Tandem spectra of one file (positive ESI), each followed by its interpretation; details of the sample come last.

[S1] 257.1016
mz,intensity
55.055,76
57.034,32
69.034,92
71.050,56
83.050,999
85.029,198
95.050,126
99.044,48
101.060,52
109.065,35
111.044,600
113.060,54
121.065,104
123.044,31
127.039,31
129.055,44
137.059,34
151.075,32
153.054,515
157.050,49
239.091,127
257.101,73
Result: Ion formula C12H17O6+; adduct and structure open. Another ion of the same compound would help confirm this. Estimated probability 0.94. Retention 2.2 min.

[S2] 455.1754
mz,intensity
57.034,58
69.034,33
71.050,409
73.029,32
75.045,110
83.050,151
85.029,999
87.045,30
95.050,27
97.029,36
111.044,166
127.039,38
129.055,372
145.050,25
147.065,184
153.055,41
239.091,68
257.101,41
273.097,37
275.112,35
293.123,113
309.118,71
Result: Fragments: 147.065 C6H11O4+, 129.055 C6H9O3+, 85.029 C4H5O2+, 71.050 C4H7O+. Ion formula C18H31O13+; adduct and structure open. Estimated probability 0.99. Retention 2.2 min.

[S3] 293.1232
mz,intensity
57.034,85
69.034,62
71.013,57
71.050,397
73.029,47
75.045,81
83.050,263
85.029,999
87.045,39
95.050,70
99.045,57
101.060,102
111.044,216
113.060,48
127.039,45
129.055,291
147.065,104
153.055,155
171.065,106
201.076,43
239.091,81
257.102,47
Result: Peaks explained: 85.029 C4H5O2+, 71.050 C4H7O+. Ion formula C12H21O8+; adduct and structure open. Estimated probability 1.00. Retention 2.3 min.

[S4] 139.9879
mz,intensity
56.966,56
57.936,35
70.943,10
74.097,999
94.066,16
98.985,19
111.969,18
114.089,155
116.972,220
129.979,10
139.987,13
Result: No confident match or formula. Retention 2.6 min.

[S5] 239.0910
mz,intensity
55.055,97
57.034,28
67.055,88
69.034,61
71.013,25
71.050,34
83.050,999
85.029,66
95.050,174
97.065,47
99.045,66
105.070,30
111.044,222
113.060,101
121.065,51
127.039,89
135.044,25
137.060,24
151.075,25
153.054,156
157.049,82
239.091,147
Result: Fragments: 111.044 C6H7O2+, 83.050 C5H7O+. Ion formula C12H15O5+; adduct and structure open. Estimated probability 0.96. Retention 2.2 min.

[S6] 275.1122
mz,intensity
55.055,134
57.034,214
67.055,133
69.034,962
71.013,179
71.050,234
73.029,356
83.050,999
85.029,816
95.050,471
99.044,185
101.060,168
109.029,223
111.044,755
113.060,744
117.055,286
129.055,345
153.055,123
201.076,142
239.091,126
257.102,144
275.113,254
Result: Peaks explained: 83.050 C5H7O+, 69.034 C4H5O+. Ion formula probably C12H19O7+. Estimated probability 0.73. Retention 2.2 min.

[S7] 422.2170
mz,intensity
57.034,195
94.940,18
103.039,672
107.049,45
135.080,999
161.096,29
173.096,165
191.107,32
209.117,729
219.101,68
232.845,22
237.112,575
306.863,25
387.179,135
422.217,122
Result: Fragment formulas: 237.112 C13H17O4+, 209.117 C12H17O3+, 173.096 C12H13O+, 135.080 C9H11O+, 103.039 C4H7O3+, 57.034 C3H5O+. Ion C22H32NO7+, likely [M+NH4]+ of C22H28O7; structure open. Likely class: Benzene and substituted derivatives. Estimated probability 0.99. Retention 2.8 min.
Ranked candidates for C22H28O7 [M+NH4]+: 19% CC(C)(c1ccc(OCC(O)CO)cc1)c1ccc(OCC(O)COC=O)cc1 (in silico) | 3% CC(C)(c1ccc(OCC(O)CO)cc1)c1ccc(OCC(CO)OC=O)cc1 (in silico) | 78% something else

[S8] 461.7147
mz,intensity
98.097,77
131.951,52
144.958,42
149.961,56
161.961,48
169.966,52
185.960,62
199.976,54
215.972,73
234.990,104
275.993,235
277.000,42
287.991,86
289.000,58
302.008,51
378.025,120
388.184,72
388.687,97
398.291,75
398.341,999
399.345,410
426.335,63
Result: Unassigned. Retention 2.2 min.

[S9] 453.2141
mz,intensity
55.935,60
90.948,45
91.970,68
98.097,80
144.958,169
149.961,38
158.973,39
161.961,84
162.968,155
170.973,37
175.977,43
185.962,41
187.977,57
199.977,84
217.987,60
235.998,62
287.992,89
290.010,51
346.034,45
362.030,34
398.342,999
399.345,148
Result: No confident match or formula. Retention 2.2 min.

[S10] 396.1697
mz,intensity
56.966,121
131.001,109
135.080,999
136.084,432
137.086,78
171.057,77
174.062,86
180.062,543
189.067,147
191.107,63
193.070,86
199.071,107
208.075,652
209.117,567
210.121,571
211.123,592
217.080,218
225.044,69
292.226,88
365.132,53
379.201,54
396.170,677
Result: Unknown. Retention 2.4 min.

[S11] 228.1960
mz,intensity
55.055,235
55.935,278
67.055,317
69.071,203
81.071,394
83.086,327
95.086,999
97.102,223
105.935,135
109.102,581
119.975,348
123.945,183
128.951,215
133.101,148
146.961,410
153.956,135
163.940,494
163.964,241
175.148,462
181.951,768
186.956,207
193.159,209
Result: Fragments: 109.102 C8H13+, 95.086 C7H11+. Ion formula C13H26NO2+; adduct and structure open. Estimated probability 1.00. Retention 3.0 min.

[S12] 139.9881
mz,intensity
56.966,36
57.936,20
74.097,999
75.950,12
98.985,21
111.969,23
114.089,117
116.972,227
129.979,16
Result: Unassigned. Retention 2.5 min.

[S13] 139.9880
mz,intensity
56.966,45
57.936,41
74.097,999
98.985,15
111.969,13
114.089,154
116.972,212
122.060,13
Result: Not annotated. Retention 2.7 min.

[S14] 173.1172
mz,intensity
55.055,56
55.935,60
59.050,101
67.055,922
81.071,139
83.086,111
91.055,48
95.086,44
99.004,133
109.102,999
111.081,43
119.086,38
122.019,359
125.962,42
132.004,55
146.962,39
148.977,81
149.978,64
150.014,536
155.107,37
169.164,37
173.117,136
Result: Fragment formulas: 109.102 C8H13+, 83.086 C6H11+, 81.071 C6H9+, 67.055 C5H7+. Ion C9H17O3+, likely [M+H]+ of C9H16O3; structure open. Estimated probability 0.96. Retention 2.7 min.
Ranked candidates for C9H16O3 [M+H]+: 11% FA 9:1+1O, O=CCCCCCCCC(=O)O | 89% something else

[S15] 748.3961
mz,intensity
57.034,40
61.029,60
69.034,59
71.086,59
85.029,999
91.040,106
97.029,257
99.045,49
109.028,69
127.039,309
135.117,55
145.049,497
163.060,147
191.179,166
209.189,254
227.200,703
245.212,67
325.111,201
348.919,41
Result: Fragments: 227.200 C14H27O2+, 85.029 C4H5O2+. Ion formula C32H62NO18+; adduct and structure open. Estimated probability 0.93. Retention 2.4 min.

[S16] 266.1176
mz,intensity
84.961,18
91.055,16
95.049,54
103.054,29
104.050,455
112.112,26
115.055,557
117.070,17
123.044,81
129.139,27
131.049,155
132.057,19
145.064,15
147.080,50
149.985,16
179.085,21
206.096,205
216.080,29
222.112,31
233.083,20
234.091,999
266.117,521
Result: Fragments: 234.091 C16H12NO+, 115.055 C9H7+, 104.050 C7H6N+. Ion formula C17H16NO2+; adduct and structure open. Estimated probability 1.00. Retention 2.9 min.

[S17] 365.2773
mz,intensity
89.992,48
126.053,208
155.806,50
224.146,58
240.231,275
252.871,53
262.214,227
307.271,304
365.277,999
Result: Peaks explained: 307.271 C17H36N2NaO+, 240.231 C15H30NO+. Lauramidopropyl betaine, CCCCCCCCCCCC(=O)NCCC[N+](C)(C)CC(=O)[O-] or a close isomer (C19H38N2O3, [M+Na]+). Estimated probability 0.92. Retention 3.3 min.
Ranked candidates for C19H38N2O3 [M+Na]+: 92% Lauramidopropyl betaine, CCCCCCCCCCCC(=O)NCCC[N+](C)(C)CC(=O)[O-] | 8% something else

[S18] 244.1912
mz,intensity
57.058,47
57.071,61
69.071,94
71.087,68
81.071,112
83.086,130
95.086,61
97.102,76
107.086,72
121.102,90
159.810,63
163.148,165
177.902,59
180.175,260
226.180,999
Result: Ion C13H26NO3+, likely [M+H]+ of C13H25NO3; structure open. Estimated probability 0.95. Retention 2.6 min.
Ranked candidates for C13H25NO3 [M+H]+: 21% 13-amino-13-oxotridecanoic acid, NC(=O)CCCCCCCCCCCC(=O)O (in silico) | 79% something else

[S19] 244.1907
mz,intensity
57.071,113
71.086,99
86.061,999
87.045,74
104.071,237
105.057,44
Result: Assigned ions: 104.071 C4H10NO2+, 87.045 C4H7O2+, 86.061 C4H8NO+, 71.086 C5H11+, 57.071 C4H9+. C13H25NO3, seen as [M+H]+. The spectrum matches C9:0 GABA, CCCCCCCCC(=O)NCCCC(=O)O (MSI level 2). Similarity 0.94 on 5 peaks. Retention 3.0 min.

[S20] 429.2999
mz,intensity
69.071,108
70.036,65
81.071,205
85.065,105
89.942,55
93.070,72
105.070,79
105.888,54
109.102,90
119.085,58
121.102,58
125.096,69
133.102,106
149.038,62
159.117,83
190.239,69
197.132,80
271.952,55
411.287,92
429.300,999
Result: Fragments: 133.102 C10H13+, 85.065 C5H9O+, 81.071 C6H9+, 69.071 C5H9+. Ion formula C27H41O4+; adduct and structure open. Estimated probability 0.99. Retention 3.3 min.

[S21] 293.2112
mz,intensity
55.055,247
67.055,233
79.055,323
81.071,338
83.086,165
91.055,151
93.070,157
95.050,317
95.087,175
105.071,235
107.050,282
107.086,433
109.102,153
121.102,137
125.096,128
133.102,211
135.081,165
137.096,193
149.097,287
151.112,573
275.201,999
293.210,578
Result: Assigned ions: 275.201 C18H27O2+, 151.112 C10H15O+, 107.086 C8H11+, 95.050 C6H7O+, 81.071 C6H9+, 79.055 C6H7+. Ion formula C18H29O3+; adduct and structure open. Estimated probability 1.00. Retention 3.4 min.

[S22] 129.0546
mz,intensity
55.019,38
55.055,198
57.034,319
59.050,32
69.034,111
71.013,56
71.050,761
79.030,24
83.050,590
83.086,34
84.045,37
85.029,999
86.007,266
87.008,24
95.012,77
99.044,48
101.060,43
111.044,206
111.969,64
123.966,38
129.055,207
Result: Main product ions: 85.029 C4H5O2+, 71.050 C4H7O+. Ion formula C6H9O3+; adduct and structure open. Estimated probability 1.00. Retention 2.2 min.

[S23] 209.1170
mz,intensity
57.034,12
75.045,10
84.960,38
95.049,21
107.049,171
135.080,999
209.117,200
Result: Ion formula C12H17O3+; adduct and structure open. Estimated probability 0.99. Retention 2.4 min.

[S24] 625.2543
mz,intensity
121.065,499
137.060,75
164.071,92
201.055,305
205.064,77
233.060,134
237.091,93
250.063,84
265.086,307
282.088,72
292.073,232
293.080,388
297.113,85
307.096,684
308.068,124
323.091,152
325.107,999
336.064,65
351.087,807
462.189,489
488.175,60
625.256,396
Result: Main product ions: 351.087 C20H15O6+, 325.107 C19H17O5+, 307.096 C19H15O4+, 293.080 C18H13O4+, 265.086 C17H13O3+, 121.065 C8H9O+. Grossamide or its isomer, COc1cc(C2Oc3c(OC)cc(C=CC(=O)NCCc4ccc(O)cc4)cc3C2C(=O)NCCc2ccc(O)cc2)ccc1O or a close isomer (C36H36N2O8, [M+H]+). Likely class: 2-arylbenzofuran flavonoids. Estimated probability 0.92. Retention 2.7 min.
Ranked candidates for C36H36N2O8 [M+H]+: 50% Grossamide or its isomer, COc1cc(C2Oc3c(OC)cc(C=CC(=O)NCCc4ccc(O)cc4)cc3C2C(=O)NCCc2ccc(O)cc2)ccc1O | 3% COc1cc(C=C(Oc2ccc(C=CC(=O)NCCc3ccc(O)cc3)cc2OC)C(=O)NCCc2ccc(O)cc2)ccc1O | 47% something else

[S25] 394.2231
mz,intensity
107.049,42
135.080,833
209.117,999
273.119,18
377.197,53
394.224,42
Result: Fragments: 209.117 C12H17O3+, 135.080 C9H11O+. C21H28O6, seen as [M+NH4]+; assigned to Bisphenol A bis(2,3-dihydroxypropyl) ether, CC(C)(c1ccc(OCC(O)CO)cc1)c1ccc(OCC(O)CO)cc1. Estimated probability 0.93. Retention 2.6 min.
Ranked candidates for C21H28O6 [M+NH4]+: 93% Bisphenol A bis(2,3-dihydroxypropyl) ether, CC(C)(c1ccc(OCC(O)CO)cc1)c1ccc(OCC(O)CO)cc1 | 7% something else

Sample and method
Source: Solanum tuberosum
Mass spectrometer: Orbitrap
Sample: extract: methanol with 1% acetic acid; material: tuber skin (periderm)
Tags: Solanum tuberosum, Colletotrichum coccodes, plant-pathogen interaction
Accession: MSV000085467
